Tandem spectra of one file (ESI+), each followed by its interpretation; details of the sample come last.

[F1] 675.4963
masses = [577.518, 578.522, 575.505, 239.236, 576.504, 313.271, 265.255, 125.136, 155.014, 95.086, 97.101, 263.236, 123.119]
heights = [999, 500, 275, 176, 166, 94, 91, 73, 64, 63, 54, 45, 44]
assignment = ["C37H69O4+ (loss of H3PO4)", "", "C37H67O4+ (loss of H5O4P)", "C16H31O+", "", "", "", "", "", "C7H11+", "C7H13+", "C18H31O+", ""]
-> Likely formula C37H71O8P ([M+H]+, ion C37H72O8P+). RT = 623 s

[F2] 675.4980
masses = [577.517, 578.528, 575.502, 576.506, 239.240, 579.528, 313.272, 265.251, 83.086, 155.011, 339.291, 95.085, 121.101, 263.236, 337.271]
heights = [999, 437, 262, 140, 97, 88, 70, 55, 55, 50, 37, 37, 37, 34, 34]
assignment = ["C37H69O4+ (loss of H3PO4)", "", "C37H67O4+ (loss of H5O4P)", "C37H68O4+•", "", "", "C19H37O3+", "C18H33O+", "C6H11+", "C3H8O5P+", "", "", "", "", ""]
-> Likely formula C37H71O8P ([M+H]+, ion C37H72O8P+). Class: Glycerophospholipids. RT = 607 s

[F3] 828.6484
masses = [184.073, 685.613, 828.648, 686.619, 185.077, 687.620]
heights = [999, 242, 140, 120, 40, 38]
assignment = ["C5H15NO4P+", "C45H81O4+", "C47H91NO8P+ precursor", "", "", ""]
-> Composition C47H91NO8P+; not identified further. RT = 611 s

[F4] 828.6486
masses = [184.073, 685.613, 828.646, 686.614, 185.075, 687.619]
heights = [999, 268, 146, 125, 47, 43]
assignment = ["C5H15NO4P+", "C45H81O4+", "C47H91NO8P+ precursor", "", "", ""]
-> Composition C47H91NO8P+; not identified further. RT = 613 s

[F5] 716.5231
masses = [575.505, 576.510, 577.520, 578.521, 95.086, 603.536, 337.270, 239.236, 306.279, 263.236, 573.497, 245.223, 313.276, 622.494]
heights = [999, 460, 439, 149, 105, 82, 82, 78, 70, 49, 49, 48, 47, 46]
assignment = ["C37H67O4+", "", "C37H69O4+", "", "C7H11+", "", "", "C16H31O+", "C20H36NO+", "C18H31O+", "C34H70O4P+", "", "", "C37H69NO4P+ (loss of C2H6O4)"]
-> [M+H]+ of PE 34:2, C39H74NO8P (rule-based lipid annotation). RT = 594 s

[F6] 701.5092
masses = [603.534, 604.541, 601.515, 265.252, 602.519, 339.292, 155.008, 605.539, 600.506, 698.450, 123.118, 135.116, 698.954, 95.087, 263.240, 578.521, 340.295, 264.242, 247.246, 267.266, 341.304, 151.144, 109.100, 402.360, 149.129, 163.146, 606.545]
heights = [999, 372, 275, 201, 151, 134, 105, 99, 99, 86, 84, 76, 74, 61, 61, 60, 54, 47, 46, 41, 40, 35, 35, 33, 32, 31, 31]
assignment = ["C39H71O4+ (loss of H3PO4)", "C39H72O4+•", "C39H69O4+ (loss of H5O4P)", "C18H33O+", "", "", "", "", "", "", "", "C10H15+", "", "", "", "", "", "", "", "C18H35O+", "C21H41O3+", "", "", "", "", "", ""]
-> Likely formula C39H73O8P ([M+H]+, ion C39H74O8P+). RT = 612 s

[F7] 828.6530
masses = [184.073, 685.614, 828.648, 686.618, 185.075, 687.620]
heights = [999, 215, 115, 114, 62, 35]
assignment = ["C5H15NO4P+", "C45H81O4+", "C47H91NO8P+ precursor", "C41H85NO4P+", "", ""]
-> Tentative composition C47H91NO8P+. RT = 600 s

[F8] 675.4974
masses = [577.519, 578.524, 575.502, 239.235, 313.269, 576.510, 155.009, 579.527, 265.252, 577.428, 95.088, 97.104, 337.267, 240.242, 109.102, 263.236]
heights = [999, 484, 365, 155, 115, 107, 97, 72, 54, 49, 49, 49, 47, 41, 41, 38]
assignment = ["C37H69O4+ (loss of H3PO4)", "", "C37H67O4+ (loss of H5O4P)", "C16H31O+", "", "C37H68O4+•", "", "", "C18H33O+", "", "", "", "", "", "", ""]
-> Likely formula C37H71O8P ([M+H]+, ion C37H72O8P+). RT = 594 s

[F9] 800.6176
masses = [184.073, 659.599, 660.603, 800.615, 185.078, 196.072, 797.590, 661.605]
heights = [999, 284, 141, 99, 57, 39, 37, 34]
assignment = ["C5H15NO4P+", "C43H79O4+", "", "C45H87NO8P+ precursor", "", "", "", ""]
-> Composition C45H87NO8P+; not identified further. Class: Glycerophospholipids. RT = 603 s

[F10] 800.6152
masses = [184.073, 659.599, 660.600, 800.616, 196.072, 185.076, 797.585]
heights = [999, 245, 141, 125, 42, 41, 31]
assignment = ["C5H15NO4P+", "C43H79O4+", "C39H83NO4P+", "C45H87NO8P+ precursor", "C6H15NO4P+", "", ""]
-> Composition C45H87NO8P+; not identified further. RT = 605 s

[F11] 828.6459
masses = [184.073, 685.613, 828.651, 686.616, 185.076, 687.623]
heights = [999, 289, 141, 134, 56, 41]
assignment = ["C5H15NO4P+", "C45H81O4+", "C47H91NO8P+ precursor", "", "", ""]
-> Composition C47H91NO8P+; not identified further. RT = 593 s

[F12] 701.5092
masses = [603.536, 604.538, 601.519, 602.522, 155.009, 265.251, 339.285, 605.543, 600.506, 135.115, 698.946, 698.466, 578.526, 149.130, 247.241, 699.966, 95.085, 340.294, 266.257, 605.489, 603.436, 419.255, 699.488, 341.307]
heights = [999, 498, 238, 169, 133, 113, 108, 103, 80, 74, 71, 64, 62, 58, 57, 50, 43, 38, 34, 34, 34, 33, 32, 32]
assignment = ["C39H71O4+ (loss of H3PO4)", "", "C39H69O4+ (loss of H5O4P)", "C39H70O4+•", "C3H8O5P+", "C18H33O+", "", "", "", "", "", "", "", "", "C18H31+", "", "C7H11+", "", "", "", "", "", "", ""]
-> Likely formula C39H73O8P ([M+H]+, ion C39H74O8P+). RT = 611 s

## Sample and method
Source given for the study: food metagenome
Instrument: maXis
Material: food and beverage
Extract: ethanol
Method: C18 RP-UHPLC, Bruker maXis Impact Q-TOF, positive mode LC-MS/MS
Project: Global Foodomics dataset 3500
